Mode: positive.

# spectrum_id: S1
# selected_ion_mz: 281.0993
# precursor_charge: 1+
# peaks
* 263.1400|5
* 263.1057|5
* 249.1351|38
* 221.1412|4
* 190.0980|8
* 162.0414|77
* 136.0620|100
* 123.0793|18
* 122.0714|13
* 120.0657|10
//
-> Likely formula C10H12N6O4 ([M+H]+, ion C10H13N6O4+). Confidence 0.99. Elutes at 2.3 min.
Chance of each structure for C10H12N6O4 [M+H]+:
- 3-hydroxy-2-(7H-purin-6-ylcarbamoylamino)butanoic acid, CC(O)C(NC(=O)Nc1ncnc2nc[nH]c12)C(=O)O, p=0.47
- not listed, p=0.53
Fragment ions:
- 120.0657 = C4H10NO3+
- 122.0714 = C6H8N3+
- 123.0793 = C6H9N3+•
- 136.0620 = C5H6N5+
- 162.0414 = C6H4N5O+

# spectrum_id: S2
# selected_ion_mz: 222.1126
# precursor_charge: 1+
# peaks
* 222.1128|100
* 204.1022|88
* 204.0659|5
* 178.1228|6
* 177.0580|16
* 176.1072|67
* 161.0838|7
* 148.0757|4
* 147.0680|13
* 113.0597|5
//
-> Likely formula C12H15NO3 ([M+H]+, ion C12H16NO3+). Confidence 0.90. Elutes at 2.5 min.
Fragment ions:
- 113.0597 = C6H9O2+
- 147.0680 = C9H9NO+•
- 148.0757 = C9H10NO+ (loss of C3H6O2)
- 176.1072 = C11H14NO+ (loss of CH2O2)
- 178.1228 = C11H16NO+ (loss of CO2)
- 204.1022 = C12H14NO2+ (loss of H2O)
- 222.1128 = precursor

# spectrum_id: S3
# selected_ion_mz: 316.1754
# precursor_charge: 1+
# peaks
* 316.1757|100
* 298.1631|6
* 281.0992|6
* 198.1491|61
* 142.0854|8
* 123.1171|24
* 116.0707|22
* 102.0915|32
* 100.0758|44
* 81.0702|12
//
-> Likely formula C15H25NO6 ([M+H]+, ion C15H26NO6+). Confidence 0.91. Elutes at 3.4 min.
Chance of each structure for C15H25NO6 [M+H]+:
- CC1(C)CC(OC(=O)CCC(=O)O)CC(C)(C)N1CC(=O)O (in silico), p=0.17
- C=CC(=O)OCCOC(=O)OC1CC(C)(C)N(O)C(C)(C)C1, p=0.05
- not listed, p=0.78
Fragment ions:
- 81.0702 = C6H9+
- 100.0758 = C5H10NO+
- 102.0915 = C5H12NO+
- 116.0707 = C5H10NO2+
- 123.1171 = C9H15+
- 198.1491 = C11H20NO2+
- 316.1757 = precursor

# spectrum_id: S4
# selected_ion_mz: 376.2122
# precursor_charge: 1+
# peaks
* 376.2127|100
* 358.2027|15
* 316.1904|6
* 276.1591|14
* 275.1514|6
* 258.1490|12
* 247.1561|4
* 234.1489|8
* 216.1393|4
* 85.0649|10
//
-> The ion is C21H30NO5+. Confidence 0.97. Elutes at 4.0 min.
Fragment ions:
- 85.0649 = C5H9O+
- 216.1393 = C14H18NO+
- 234.1489 = C14H20NO2+
- 247.1561 = C15H21NO2+•
- 258.1490 = C16H20NO2+
- 275.1514 = C16H21NO3+•
- 276.1591 = C16H22NO3+
- 316.1904 = C19H26NO3+ (loss of C2H4O2)
- 358.2027 = C21H28NO4+ (loss of H2O)
- 376.2127 = precursor

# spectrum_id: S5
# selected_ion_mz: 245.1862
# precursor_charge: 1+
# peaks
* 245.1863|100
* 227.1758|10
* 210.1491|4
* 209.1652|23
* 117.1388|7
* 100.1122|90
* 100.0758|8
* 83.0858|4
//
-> Likely formula C12H24N2O3 ([M+H]+, ion C12H25N2O3+). Confidence 0.99. Elutes at 2.1 min.
Chance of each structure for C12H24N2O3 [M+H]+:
- 6-(6-aminohexylamino)-6-oxohexanoic acid, NCCCCCCNC(=O)CCCCC(=O)O (in silico), p=0.22
- not listed, p=0.78
Fragment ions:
- 83.0858 = C6H11+
- 100.0758 = C5H10NO+
- 100.1122 = C6H14N+
- 117.1388 = C6H17N2+
- 209.1652 = C12H21N2O+ (loss of 2 H2O)
- 210.1491 = C12H20NO2+ (loss of H2O + NH3)
- 227.1758 = C12H23N2O2+ (loss of H2O)
- 245.1863 = precursor

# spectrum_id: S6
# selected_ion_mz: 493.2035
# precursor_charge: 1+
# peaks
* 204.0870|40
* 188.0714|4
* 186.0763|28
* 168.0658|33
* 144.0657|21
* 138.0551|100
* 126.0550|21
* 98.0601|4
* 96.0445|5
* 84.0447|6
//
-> The ion is C20H33N2O12+. Confidence 1.00. Elutes at 2.5 min.
Fragment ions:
- 84.0447 = C4H6NO+
- 96.0445 = C5H6NO+
- 126.0550 = C6H8NO2+
- 138.0551 = C7H8NO2+
- 144.0657 = C6H10NO3+
- 168.0658 = C8H10NO3+
- 186.0763 = C8H12NO4+
- 204.0870 = C8H14NO5+

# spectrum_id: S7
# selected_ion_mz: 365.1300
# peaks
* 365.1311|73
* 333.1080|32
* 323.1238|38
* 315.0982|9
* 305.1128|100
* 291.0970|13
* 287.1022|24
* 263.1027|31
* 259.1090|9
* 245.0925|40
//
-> Not annotated. Elutes at 4.3 min.

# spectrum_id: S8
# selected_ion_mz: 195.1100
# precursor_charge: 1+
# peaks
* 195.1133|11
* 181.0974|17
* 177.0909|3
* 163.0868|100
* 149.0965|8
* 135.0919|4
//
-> Likely formula C10H14N2O2 ([M+H]+, ion C10H15N2O2+). Confidence 0.90. Elutes at 3.8 min.
Fragment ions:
- 163.0868 = C9H11N2O+ (loss of CH4O)
- 181.0974 = C9H13N2O2+ (loss of CH2)
- 195.1133 = precursor

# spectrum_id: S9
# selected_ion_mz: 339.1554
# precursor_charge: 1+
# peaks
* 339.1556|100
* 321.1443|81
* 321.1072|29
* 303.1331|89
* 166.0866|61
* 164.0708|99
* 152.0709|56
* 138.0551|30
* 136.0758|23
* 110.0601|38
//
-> The ion is C16H23N2O6+. Confidence 0.99. Elutes at 2.6 min.
Fragment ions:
- 110.0601 = C6H8NO+
- 136.0758 = C8H10NO+
- 138.0551 = C7H8NO2+
- 152.0709 = C8H10NO2+
- 164.0708 = C9H10NO2+
- 166.0866 = C9H12NO2+
- 321.1443 = C16H21N2O5+ (loss of H2O)
- 339.1556 = precursor

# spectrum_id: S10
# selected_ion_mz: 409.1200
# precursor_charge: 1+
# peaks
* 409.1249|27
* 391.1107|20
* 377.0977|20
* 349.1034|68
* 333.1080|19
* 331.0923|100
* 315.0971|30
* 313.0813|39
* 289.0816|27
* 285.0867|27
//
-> No annotation. Elutes at 3.9 min.

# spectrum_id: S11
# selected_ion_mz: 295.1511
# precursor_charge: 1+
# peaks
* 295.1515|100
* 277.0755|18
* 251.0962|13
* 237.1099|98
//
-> Unassigned. Elutes at 3.6 min.

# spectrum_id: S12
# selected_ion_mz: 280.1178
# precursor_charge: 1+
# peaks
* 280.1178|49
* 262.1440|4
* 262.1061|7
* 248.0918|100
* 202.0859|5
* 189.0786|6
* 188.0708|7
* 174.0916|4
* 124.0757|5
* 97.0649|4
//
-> The ion is C14H18NO5+. Confidence 1.00. Elutes at 3.0 min.
Fragment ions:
- 124.0757 = C7H10NO+
- 174.0916 = C11H12NO+
- 188.0708 = C11H10NO2+ (loss of C3H8O3)
- 202.0859 = C12H12NO2+ (loss of C2H6O3)
- 248.0918 = C13H14NO4+ (loss of CH4O)
- 280.1178 = precursor

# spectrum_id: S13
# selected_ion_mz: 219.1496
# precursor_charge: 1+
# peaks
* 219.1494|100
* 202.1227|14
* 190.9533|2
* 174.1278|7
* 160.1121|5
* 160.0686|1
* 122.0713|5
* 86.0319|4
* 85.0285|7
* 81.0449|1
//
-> The ion is C13H19N2O+. Confidence 0.96. Elutes at 1.1 min.
Fragment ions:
- 81.0449 = C4H5N2+
- 160.1121 = C11H14N+ (loss of C2H5NO)
- 174.1278 = C12H16N+ (loss of CH3NO)
- 202.1227 = C13H16NO+ (loss of NH3)
- 219.1494 = precursor

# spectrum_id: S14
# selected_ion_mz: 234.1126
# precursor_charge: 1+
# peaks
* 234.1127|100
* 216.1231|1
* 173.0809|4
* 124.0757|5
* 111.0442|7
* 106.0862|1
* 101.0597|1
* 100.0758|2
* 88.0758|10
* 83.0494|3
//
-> Likely formula C13H15NO3 ([M+H]+, ion C13H16NO3+). Confidence 0.74. Elutes at 1.2 min.
Chance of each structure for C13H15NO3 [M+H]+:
- 3-[1-(3-methoxyanilino)ethylidene]oxolan-2-one, COc1cccc(NC(C)=C2CCOC2=O)c1, p=0.07
- 3-{[(3-methoxyphenyl)amino]methylidene}pentane-2,4-dione, COc1cccc(NC=C(C(C)=O)C(C)=O)c1, p=0.06
- not listed, p=0.87
Fragment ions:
- 83.0494 = C5H7O+
- 88.0758 = C4H10NO+
- 100.0758 = C5H10NO+
- 101.0597 = C5H9O2+
- 111.0442 = C6H7O2+
- 124.0757 = C7H10NO+
- 234.1127 = precursor

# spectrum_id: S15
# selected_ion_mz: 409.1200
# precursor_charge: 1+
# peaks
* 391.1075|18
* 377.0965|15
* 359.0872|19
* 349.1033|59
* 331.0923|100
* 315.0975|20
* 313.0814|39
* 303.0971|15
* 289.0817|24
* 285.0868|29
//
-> Unassigned. Elutes at 3.8 min.

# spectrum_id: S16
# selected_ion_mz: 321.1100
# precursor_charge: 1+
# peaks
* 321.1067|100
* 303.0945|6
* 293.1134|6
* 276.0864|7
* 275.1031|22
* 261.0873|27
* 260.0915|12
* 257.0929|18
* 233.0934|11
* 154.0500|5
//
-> The ion is C15H17N2O6+. Confidence 0.98. Elutes at 4.1 min.
Fragment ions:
- 154.0500 = C7H8NO3+
- 257.0929 = C14H13N2O3+ (loss of CH2O2 + H2O)
- 260.0915 = C14H14NO4+ (loss of CH3NO2)
- 261.0873 = C13H13N2O4+ (loss of C2H4O2)
- 275.1031 = C14H15N2O4+ (loss of CH2O2)
- 276.0864 = C14H14NO5+ (loss of CH3NO)
- 293.1134 = C14H17N2O5+ (loss of CO)
- 321.1067 = precursor

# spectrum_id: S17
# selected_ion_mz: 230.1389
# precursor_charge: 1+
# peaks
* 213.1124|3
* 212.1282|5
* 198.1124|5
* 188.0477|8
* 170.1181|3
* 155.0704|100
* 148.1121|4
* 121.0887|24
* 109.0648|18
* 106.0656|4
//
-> The ion is C11H20NO4+. Confidence 1.00. Elutes at 4.3 min.
Fragment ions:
- 109.0648 = C7H9O+
- 155.0704 = C8H11O3+ (loss of C3H9NO)
- 198.1124 = C10H16NO3+ (loss of CH4O)
- 212.1282 = C11H18NO3+ (loss of H2O)

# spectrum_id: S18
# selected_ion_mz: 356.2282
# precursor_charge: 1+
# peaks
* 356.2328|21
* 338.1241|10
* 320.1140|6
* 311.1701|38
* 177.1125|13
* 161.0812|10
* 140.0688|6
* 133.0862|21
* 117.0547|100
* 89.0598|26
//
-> Likely formula C15H30O8 ([M+NH4]+, ion C15H34NO8+). Confidence 0.91. Elutes at 3.7 min.
Chance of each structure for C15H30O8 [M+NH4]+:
- CCOCCOCCOCCOCCOCCOCC(=O)OC, p=0.30
- CCOC(=O)CCOCCOCCOCCOCCOCCO, p=0.04
- not listed, p=0.66
Fragment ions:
- 89.0598 = C4H9O2+
- 117.0547 = C5H9O3+
- 133.0862 = C6H13O3+
- 161.0812 = C7H13O4+
- 177.1125 = C8H17O4+
- 311.1701 = C13H27O8+ (loss of C2H7N)

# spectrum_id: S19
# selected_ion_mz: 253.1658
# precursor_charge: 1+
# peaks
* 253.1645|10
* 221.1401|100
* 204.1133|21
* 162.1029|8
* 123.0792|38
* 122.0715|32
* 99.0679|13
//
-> The ion is C12H21N4O2+. Confidence 0.99. Elutes at 0.9 min.
Fragment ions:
- 122.0715 = C6H8N3+
- 123.0792 = C6H9N3+•
- 162.1029 = C9H12N3+ (loss of C3H9NO2)
- 204.1133 = C11H14N3O+ (loss of CH7NO)
- 253.1645 = precursor

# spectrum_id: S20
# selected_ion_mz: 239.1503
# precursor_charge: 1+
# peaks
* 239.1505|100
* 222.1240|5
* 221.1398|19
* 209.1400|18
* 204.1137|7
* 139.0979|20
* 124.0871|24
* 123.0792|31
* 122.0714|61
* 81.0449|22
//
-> The ion is C11H19N4O2+. Confidence 0.99. Elutes at 0.6 min.
Fragment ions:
- 81.0449 = C4H5N2+
- 122.0714 = C6H8N3+
- 123.0792 = C6H9N3+•
- 124.0871 = C6H10N3+
- 139.0979 = C6H11N4+
- 204.1137 = C11H14N3O+ (loss of H2O + NH3)
- 209.1400 = C10H17N4O+ (loss of CH2O)
- 222.1240 = C11H16N3O2+ (loss of NH3)
- 239.1505 = precursor

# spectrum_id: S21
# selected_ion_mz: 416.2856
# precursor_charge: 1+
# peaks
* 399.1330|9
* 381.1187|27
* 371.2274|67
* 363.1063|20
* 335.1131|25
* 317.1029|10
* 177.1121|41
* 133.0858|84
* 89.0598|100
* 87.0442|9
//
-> Likely formula C18H38O9 ([M+NH4]+, ion C18H42NO9+). Confidence 0.93. Elutes at 3.6 min.
Fragment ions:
- 87.0442 = C4H7O2+
- 89.0598 = C4H9O2+
- 133.0858 = C6H13O3+
- 177.1121 = C8H17O4+
- 371.2274 = C16H35O9+ (loss of C2H7N)

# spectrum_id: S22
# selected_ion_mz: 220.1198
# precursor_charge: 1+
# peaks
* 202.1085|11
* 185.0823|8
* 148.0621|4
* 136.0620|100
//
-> The ion is C10H14N5O+. Confidence 1.00. Elutes at 2.3 min.
Fragment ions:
- 136.0620 = C5H6N5+ (loss of C5H8O)
- 185.0823 = C10H9N4+ (loss of H2O + NH3)
- 202.1085 = C10H12N5+ (loss of H2O)

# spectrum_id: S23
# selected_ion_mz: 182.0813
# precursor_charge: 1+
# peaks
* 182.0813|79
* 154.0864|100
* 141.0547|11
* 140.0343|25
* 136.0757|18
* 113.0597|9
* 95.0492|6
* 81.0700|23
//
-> The ion is C9H12NO3+. Confidence 0.99. Elutes at 3.5 min.
Fragment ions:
- 81.0700 = C6H9+
- 95.0492 = C6H7O+ (loss of C3H5NO2)
- 113.0597 = C6H9O2+ (loss of C3H3NO)
- 136.0757 = C8H10NO+ (loss of CH2O2)
- 140.0343 = C6H6NO3+ (loss of C3H6)
- 141.0547 = C7H9O3+ (loss of C2H3N)
- 154.0864 = C8H12NO2+ (loss of CO)
- 182.0813 = precursor

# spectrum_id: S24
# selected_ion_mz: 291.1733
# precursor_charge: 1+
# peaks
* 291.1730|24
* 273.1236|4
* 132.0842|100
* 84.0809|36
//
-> Likely formula C13H26N2O3S ([M+H]+, ion C13H27N2O3S+). Likely class: Carboxylic acids and derivatives. Confidence 0.99. Elutes at 3.6 min.
Fragment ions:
- 84.0809 = C5H10N+
- 132.0842 = C6H14NS+
- 291.1730 = precursor

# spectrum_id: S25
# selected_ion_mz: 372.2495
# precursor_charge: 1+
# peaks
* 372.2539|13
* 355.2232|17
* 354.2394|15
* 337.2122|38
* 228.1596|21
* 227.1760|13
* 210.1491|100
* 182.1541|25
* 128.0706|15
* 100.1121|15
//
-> Likely formula C18H33N3O5 ([M+H]+, ion C18H34N3O5+). Likely class: Fatty Acyls. Confidence 0.76. Elutes at 3.9 min.
Fragment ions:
- 100.1121 = C6H14N+
- 128.0706 = C6H10NO2+
- 182.1541 = C11H20NO+
- 210.1491 = C12H20NO2+
- 227.1760 = C12H23N2O2+
- 228.1596 = C12H22NO3+
- 337.2122 = C18H29N2O4+ (loss of H2O + NH3)
- 354.2394 = C18H32N3O4+ (loss of H2O)
- 355.2232 = C18H31N2O5+ (loss of NH3)
- 372.2539 = precursor

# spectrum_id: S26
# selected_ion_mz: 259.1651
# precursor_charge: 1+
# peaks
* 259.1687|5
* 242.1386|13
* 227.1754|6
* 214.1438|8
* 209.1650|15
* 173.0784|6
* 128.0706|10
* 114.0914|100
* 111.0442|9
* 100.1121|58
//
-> Likely formula C12H22N2O4 ([M+H]+, ion C12H23N2O4+). Confidence 0.97. Elutes at 3.0 min.
Fragment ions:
- 100.1121 = C6H14N+
- 111.0442 = C6H7O2+
- 114.0914 = C6H12NO+
- 128.0706 = C6H10NO2+
- 214.1438 = C11H20NO3+ (loss of CH3NO)
- 242.1386 = C12H20NO4+ (loss of NH3)

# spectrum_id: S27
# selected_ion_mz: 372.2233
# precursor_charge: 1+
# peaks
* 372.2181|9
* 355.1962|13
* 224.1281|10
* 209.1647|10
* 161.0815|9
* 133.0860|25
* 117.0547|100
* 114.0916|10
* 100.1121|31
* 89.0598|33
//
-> The ion is C15H34NO9+. Likely class: Carboxylic acids and derivatives. Confidence 1.00. Elutes at 4.1 min.
Fragment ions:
- 89.0598 = C4H9O2+
- 117.0547 = C5H9O3+
- 133.0860 = C6H13O3+
- 161.0815 = C7H13O4+
- 224.1281 = C12H18NO3+
- 355.1962 = C15H31O9+ (loss of NH3)

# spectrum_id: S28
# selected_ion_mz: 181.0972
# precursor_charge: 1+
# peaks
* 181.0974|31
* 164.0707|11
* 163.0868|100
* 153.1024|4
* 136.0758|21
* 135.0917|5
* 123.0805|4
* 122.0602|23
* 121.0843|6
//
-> The ion is C9H13N2O2+. Confidence 1.00. Elutes at 2.9 min.
Fragment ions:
- 122.0602 = C7H8NO+ (loss of C2H5NO)
- 123.0805 = C8H11O+ (loss of CH2N2O)
- 135.0917 = C8H11N2+ (loss of CH2O2)
- 136.0758 = C8H10NO+ (loss of CH3NO)
- 153.1024 = C8H13N2O+ (loss of CO)
- 163.0868 = C9H11N2O+ (loss of H2O)
- 164.0707 = C9H10NO2+ (loss of NH3)
- 181.0974 = precursor

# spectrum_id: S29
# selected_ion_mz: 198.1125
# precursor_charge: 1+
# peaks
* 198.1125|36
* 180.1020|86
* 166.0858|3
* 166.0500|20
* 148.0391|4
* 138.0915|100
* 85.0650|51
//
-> The ion is C10H16NO3+. Confidence 1.00. Elutes at 3.8 min.
Fragment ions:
- 85.0650 = C5H9O+
- 138.0915 = C8H12NO+ (loss of C2H4O2)
- 180.1020 = C10H14NO2+ (loss of H2O)
- 198.1125 = precursor

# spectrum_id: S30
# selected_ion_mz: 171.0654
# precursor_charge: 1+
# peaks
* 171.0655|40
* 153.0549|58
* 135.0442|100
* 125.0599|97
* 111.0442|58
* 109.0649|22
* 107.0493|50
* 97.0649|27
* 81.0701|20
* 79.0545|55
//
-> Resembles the [M+H]+ spectrum of Hydroxyphenyllactic acid (O=C(O)C(O)Cc1ccc(O)cc1, m/z 183.0652); the precursor differs by -C. So [M+H]+ of C8H10O4. Treat the relationship as a lead only. Elutes at 2.7 min.
Fragment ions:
- 79.0545 = C6H7+ (loss of C2H4O4)
- 81.0701 = C6H9+ (loss of C2H2O4)
- 97.0649 = C6H9O+ (loss of C2H2O3)
- 107.0493 = C7H7O+ (loss of CH2O2 + H2O)
- 109.0649 = C7H9O+ (loss of CH2O3)
- 111.0442 = C6H7O2+ (loss of C2H4O2)
- 125.0599 = C7H9O2+ (loss of CH2O2)
- 135.0442 = C8H7O2+ (loss of 2 H2O)
- 153.0549 = C8H9O3+ (loss of H2O)
- 171.0655 = precursor

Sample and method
Source: Pseudo-nitzschia hasleana
Acquired on: Q-Exactive
Study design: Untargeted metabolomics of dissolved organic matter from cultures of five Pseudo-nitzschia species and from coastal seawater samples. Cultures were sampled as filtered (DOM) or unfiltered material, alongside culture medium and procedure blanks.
Material: culture dissolved organic matter
Extract: filtered (DOM)
Data set: Pseudonitzschia Metabolomes
